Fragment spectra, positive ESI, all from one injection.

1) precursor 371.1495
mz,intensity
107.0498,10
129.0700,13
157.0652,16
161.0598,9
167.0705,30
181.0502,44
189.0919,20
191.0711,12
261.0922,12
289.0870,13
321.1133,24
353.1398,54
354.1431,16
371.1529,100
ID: Composition C21H23O6+; not identified further. Retention time: 747 s.
Peaks: 107.0498: C7H7O+; 129.0700: C10H9+; 157.0652: C11H9O+; 161.0598: C10H9O2+; 167.0705: C9H11O3+; 181.0502: C9H9O4+ (C12H14O2 lost); 189.0919: C12H13O2+ (C9H10O4 lost); 191.0711: C11H11O3+ (C10H12O3 lost); 261.0922: C18H13O2+ (C3H10O4 lost); 289.0870: C19H13O3+ (C2H10O3 lost); 321.1133: C20H17O4+ (CH6O2 lost); 353.1398: C21H21O5+ (H2O lost); 371.1529: C21H23O6+ (precursor)

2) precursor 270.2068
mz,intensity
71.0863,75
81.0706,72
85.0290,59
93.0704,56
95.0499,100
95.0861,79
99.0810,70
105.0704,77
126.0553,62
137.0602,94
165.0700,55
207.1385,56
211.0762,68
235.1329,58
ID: Composition C15H28NO3+; not identified further. Retention time: 747 s.
Peaks: 71.0863: C5H11+ (C10H17NO3 lost); 81.0706: C6H9+ (C9H19NO3 lost); 85.0290: C4H5O2+ (C11H23NO lost); 93.0704: C7H9+ (C8H19NO3 lost); 95.0499: C6H7O+ (C9H21NO2 lost); 95.0861: C7H11+ (C8H17NO3 lost); 99.0810: C6H11O+ (C9H17NO2 lost); 105.0704: C8H9+ (C7H19NO3 lost); 137.0602: C8H9O2+ (C7H19NO lost); 207.1385: C13H19O2+ (C2H9NO lost)

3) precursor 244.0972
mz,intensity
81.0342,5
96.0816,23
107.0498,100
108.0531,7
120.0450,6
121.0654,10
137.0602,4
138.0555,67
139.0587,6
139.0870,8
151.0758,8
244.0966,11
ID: C14H14NO3+; most likely C14H13NO3 as [M+H]+. No structure assigned. Retention time: 748 s.
Peaks: 81.0342: C5H5O+ (C9H9NO2 lost); 96.0816: C6H10N+ (C8H4O3 lost); 107.0498: C7H7O+ (C7H7NO2 lost); 120.0450: C7H6NO+ (C7H8O2 lost); 121.0654: C8H9O+ (C6H5NO2 lost); 137.0602: C8H9O2+ (C6H5NO lost); 138.0555: C7H8NO2+ (C7H6O lost); 151.0758: C9H11O2+ (C5H3NO lost); 244.0966: C14H14NO3+ (precursor)
Candidates for C14H13NO3 [M+H]+, with the chance of each: (4-hydroxyphenyl)methyl 4-aminobenzoate, Nc1ccc(C(=O)OCc2ccc(O)cc2)cc1 0.05; 4-[(2-hydroxyphenyl)methylamino]benzoic acid, O=C(O)c1ccc(NCc2ccccc2O)cc1 0.04; 4-[(4-hydroxyphenyl)methylamino]benzoic acid, O=C(O)c1ccc(NCc2ccc(O)cc2)cc1 0.04; other 0.87

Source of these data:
Species: Cyrtopodium glutiniferum
MS platform: Q Exactive Plus
Preparation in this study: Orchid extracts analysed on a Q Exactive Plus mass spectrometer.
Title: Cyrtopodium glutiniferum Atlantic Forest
